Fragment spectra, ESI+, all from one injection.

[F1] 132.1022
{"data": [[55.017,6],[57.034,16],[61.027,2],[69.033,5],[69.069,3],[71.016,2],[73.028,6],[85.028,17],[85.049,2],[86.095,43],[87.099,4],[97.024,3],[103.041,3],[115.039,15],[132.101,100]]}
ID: Ion C6H14NO2+, likely [M+H]+ of C6H13NO2; structure open. Retention 152 s.
Fragment ions: 132.101 C6H14NO2+ (precursor); 86.095 C5H12N+ (loss of CH2O2); 73.028 C3H5O2+ (loss of C3H9N); 69.069 C5H9+ (loss of CH5NO2); 69.033 C4H5O+ (loss of C2H9NO); 57.034 C3H5O+ (loss of C3H9NO); 55.017 C3H3O+ (loss of C3H11NO)

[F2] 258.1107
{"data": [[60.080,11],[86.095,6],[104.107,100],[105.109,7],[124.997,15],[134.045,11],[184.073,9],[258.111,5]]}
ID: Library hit: Glycero-3-phosphocholine; C8H21NO6P; [M]+; C[N+](C)(C)CCOP(=O)(O)OCC(O)CO. (Glycerophospholipids). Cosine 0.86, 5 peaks. Retention 78 s.
Fragment ions: 258.111 C8H21NO6P+ (precursor); 184.073 C5H15NO4P+ (loss of C3H6O2); 104.107 C5H14NO+; 60.080 C3H10N+

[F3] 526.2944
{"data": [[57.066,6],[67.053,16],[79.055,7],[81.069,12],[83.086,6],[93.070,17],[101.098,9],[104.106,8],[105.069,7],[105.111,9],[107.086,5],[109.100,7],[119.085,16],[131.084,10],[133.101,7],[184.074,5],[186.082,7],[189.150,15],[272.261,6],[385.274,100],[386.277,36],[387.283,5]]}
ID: Composition C27H45NO7P+; not identified further. Likely class: Glycerophospholipids. Retention 886 s.
Fragment ions: 385.274 C25H37O3+; 189.150 C13H19N+•; 184.074 C5H15NO4P+; 133.101 C10H13+; 119.085 C9H11+; 107.086 C8H11+; 105.069 C8H9+; 104.106 C5H14NO+; 93.070 C7H9+; 83.086 C6H11+; 81.069 C6H9+; 67.053 C5H7+

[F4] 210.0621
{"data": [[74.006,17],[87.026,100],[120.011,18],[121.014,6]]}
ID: Ion C7H16NO2S2+, likely [M+H]+ of C7H15NO2S2; structure open. Likely class: Carboxylic acids and derivatives. Retention 547 s.
Fragment ions: 120.011 C3H6NO2S+ (loss of C4H10S); 87.026 C4H7S+; 74.006 C2H4NS+
Chance of each structure for C7H15NO2S2 [M+H]+: 2-amino-3-(butyldisulfanyl)propanoic acid, CCCCSSCC(N)C(=O)O 0.38; 2-amino-3-(3-methylsulfanylpropylsulfanyl)propanoic acid, CSCCCSCC(N)C(=O)O 0.12; CC(C)CSSCC(N)C(=O)O (in silico) 0.06; none of these 0.44

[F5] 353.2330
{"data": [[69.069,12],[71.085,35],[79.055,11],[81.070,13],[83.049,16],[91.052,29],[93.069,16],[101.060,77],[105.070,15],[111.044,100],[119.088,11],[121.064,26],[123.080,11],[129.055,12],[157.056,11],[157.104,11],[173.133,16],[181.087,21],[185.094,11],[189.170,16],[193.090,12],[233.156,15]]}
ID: Composition C20H33O5+; not identified further. Retention 709 s.
Fragment ions: 173.133 C13H17+; 129.055 C6H9O3+; 123.080 C8H11O+; 121.064 C8H9O+; 111.044 C6H7O2+; 105.070 C8H9+; 101.060 C5H9O2+; 93.069 C7H9+; 83.049 C5H7O+; 81.070 C6H9+; 71.085 C5H11+
Chance of each structure: PGI2, CCCCCC(O)C=CC1C(O)CC2OC(=CCCCC(=O)O)CC21 as [M+H]+ 0.12; 6-keto-PGF1a, CCCCCC(O)C=CC1C(O)CC(O)C1CC(=O)CCCCC(=O)O as [M+H-H2O]+ 0.05; none of these 0.83

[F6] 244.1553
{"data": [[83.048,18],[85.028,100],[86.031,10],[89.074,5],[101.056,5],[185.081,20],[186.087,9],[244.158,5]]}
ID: Composition C12H22NO4+; not identified further. Likely class: Fatty Acyls. Retention 461 s.
Fragment ions: 185.081 C9H13O4+ (loss of C3H9N); 85.028 C4H5O2+

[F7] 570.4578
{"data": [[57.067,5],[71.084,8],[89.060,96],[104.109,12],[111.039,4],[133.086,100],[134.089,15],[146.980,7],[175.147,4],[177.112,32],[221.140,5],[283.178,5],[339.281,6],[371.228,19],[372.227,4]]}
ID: Ion C29H64NO9+, likely [M+NH4]+ of C29H60O9; structure open. Likely class: Organooxygen compounds. Retention 982 s.
Fragment ions: 371.228 C16H35O9+; 177.112 C8H17O4+; 133.086 C6H13O3+; 89.060 C4H9O2+
Chance of each structure for C29H60O9 [M+NH4]+: CCCCCCCCCCCC(C)OCCOCCOCCOCCOCCOCCOCCOCCO 0.26; CCCCCCCCCCCCCOCCOCCOCCOCCOCCOCCOCCOCCO 0.14; CCCCCCCCCCC(CC)OCCOCCOCCOCCOCCOCCOCCOCCO (in silico) 0.04; CCCCCCC(CCCCCC)OCCOCCOCCOCCOCCOCCOCCOCCO (in silico) 0.03; none of these 0.53

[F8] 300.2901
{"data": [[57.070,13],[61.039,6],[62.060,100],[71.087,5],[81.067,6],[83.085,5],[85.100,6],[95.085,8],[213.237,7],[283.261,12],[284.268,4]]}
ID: Neutral formula C18H37NO2 ([M+H]+); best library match Palmitoylethanolamide, SMILES CCCCCCCCCCCCCCCC(=O)NCCO. Lipid shorthand: NAE 16:0. Chain isomers are possible. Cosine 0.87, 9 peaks. Retention 988 s.
Fragment ions: 95.085 C7H11+; 83.085 C6H11+; 62.060 C2H8NO+; 57.070 C4H9+

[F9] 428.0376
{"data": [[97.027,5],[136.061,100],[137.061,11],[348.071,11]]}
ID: Level 2: Adenosine 5'-diphosphate | C10H15N5O10P2 | [M+H]+ | OP(=O)(O)OP(=O)(O)OCC1OC(n2cnc3c(N)ncnc32)C(O)C1O The isomer Adenosine 3',5'-diphosphate (Nc1ncnc2c1ncn2C1OC(COP(=O)(O)O)C(OP(=O)(O)O)C1O) fits about as well. (Nucleosides, nucleotides, and analogues / Purine nucleotides). Retention 129 s.
Fragment ions: 136.061 C5H6N5+

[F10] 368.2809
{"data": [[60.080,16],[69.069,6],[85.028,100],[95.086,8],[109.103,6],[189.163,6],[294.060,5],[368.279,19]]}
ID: Lipid: CAR 14:2 (C21H37NO4, [M+H]+). The chain is known only by its carbons and double bonds. Retention 844 s.
Fragment ions: 368.279 C21H38NO4+ (precursor); 189.163 C14H21+; 85.028 C4H5O2+; 60.080 C3H10N+

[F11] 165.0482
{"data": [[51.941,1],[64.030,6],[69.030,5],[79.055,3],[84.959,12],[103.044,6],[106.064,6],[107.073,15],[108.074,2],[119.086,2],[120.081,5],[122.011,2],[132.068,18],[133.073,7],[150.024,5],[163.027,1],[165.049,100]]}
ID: Ion C8H9N2S+, likely [M+H]+ of C8H8N2S; structure open. Retention 605 s.
Fragment ions: 165.049 C8H9N2S+ (precursor); 150.024 C7H6N2S+•; 132.068 C8H8N2+•; 107.073 C7H9N+•; 106.064 C7H8N+ (loss of CHNS); 64.030 C5H4+•
Chance of each structure for C8H8N2S [M+H]+: 5-methyl-1,3-dihydrobenzimidazole-2-thione, Cc1ccc2[nH]c(=S)[nH]c2c1 0.31; 4-methyl-1,3-dihydrobenzimidazole-2-thione, Cc1cccc2[nH]c(=S)[nH]c12 0.07; none of these 0.62

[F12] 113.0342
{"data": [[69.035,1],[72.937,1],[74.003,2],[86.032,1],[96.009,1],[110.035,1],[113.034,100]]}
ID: No confident match or formula. Retention 149 s.

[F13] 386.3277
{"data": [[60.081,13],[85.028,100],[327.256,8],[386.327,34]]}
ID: Composition C22H44NO4+; not identified further. Likely class: Fatty Acyls. Retention 900 s.
Fragment ions: 386.327 C22H44NO4+ (precursor); 85.028 C4H5O2+; 60.081 C3H10N+

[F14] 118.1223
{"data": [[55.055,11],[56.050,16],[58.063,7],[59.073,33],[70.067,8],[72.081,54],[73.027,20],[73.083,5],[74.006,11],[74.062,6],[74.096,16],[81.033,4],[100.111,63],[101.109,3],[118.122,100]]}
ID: Ion C6H16NO+, likely [M+H]+ of C6H15NO; structure open. Retention 89 s.
Fragment ions: 118.122 C6H16NO+ (precursor); 100.111 C6H14N+ (loss of H2O); 74.096 C4H12N+ (loss of C2H4O); 72.081 C4H10N+ (loss of C2H6O); 56.050 C3H6N+ (loss of C3H10O); 55.055 C4H7+ (loss of C2H9NO)
Chance of each structure for C6H15NO [M+H]+: N,N-Diethylethanolamine, CCN(CC)CCO 0.36; 3-(ethylamino)butan-2-ol, CCNC(C)C(C)O 0.07; none of these 0.57

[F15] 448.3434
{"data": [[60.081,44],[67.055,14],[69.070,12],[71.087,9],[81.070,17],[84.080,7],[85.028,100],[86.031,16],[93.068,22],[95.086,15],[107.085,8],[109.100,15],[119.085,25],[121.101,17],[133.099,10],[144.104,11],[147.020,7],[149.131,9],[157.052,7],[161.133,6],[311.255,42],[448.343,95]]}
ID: Composition C27H46NO4+; not identified further. Retention 895 s.
Fragment ions: 448.343 C27H46NO4+ (precursor); 161.133 C12H17+; 149.131 C11H17+; 121.101 C9H13+; 119.085 C9H11+; 107.085 C8H11+; 95.086 C7H11+; 85.028 C4H5O2+; 84.080 C5H10N+; 81.070 C6H9+; 69.070 C5H9+; 67.055 C5H7+; 60.081 C3H10N+

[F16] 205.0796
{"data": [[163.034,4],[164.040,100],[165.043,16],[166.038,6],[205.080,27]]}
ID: Ion C11H13N2S+, likely [M+H]+ of C11H12N2S; structure open. Retention 586 s.
Fragment ions: 205.080 C11H13N2S+ (precursor); 164.040 C8H8N2S+•

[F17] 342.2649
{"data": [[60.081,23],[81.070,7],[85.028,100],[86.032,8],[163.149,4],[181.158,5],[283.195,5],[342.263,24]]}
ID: Composition C19H36NO4+; not identified further. Retention 831 s.
Fragment ions: 342.263 C19H36NO4+ (precursor); 181.158 C12H21O+; 85.028 C4H5O2+; 81.070 C6H9+; 60.081 C3H10N+

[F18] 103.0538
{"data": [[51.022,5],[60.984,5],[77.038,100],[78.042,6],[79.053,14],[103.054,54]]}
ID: Composition C8H7+; not identified further. Retention 343 s.
Fragment ions: 103.054 C8H7+ (precursor); 77.038 C6H5+ (loss of C2H2); 51.022 C4H3+ (loss of C4H4)

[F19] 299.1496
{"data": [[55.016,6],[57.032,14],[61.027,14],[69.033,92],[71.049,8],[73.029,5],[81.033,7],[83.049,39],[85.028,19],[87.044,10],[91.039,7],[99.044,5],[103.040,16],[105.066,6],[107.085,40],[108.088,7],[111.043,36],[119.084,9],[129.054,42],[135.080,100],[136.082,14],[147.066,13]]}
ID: Ion C15H23O6+, likely [M+H]+ of C15H22O6; structure open. Retention 613 s.
Fragment ions: 135.080 C9H11O+; 129.054 C6H9O3+; 111.043 C6H7O2+; 107.085 C8H11+; 99.044 C5H7O2+; 91.039 C3H7O3+; 87.044 C4H7O2+; 85.028 C4H5O2+; 83.049 C5H7O+; 81.033 C5H5O+; 73.029 C3H5O2+; 71.049 C4H7O+; 69.033 C4H5O+
Chance of each structure for C15H22O6 [M+H]+: Cc1ccc(C2OCC(O)C(C(O)C(O)CO)O2)cc1C 0.14; Cc1ccc(C2OC(CO)C(O)C(C(O)CO)O2)cc1C 0.11; Cc1ccc(C2OCC(O)C(C(O)C(O)CO)O2)c(C)c1 0.05; none of these 0.70

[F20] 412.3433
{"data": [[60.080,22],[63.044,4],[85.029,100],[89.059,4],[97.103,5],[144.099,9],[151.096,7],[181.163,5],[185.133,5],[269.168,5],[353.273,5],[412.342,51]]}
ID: Composition C24H46NO4+; not identified further. Retention 912 s.
Fragment ions: 412.342 C24H46NO4+ (precursor); 185.133 C14H17+; 151.096 C6H15O4+; 85.029 C4H5O2+; 63.044 C2H7O2+; 60.080 C3H10N+

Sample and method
Sample origin: Homo sapiens
Instrument: 6545 Q-TOF LC/MS
This injection: material: lung cancer cell lysate; dose: 10 uM; time: 48 hours; treatment: DRB18; strain: A549
Title: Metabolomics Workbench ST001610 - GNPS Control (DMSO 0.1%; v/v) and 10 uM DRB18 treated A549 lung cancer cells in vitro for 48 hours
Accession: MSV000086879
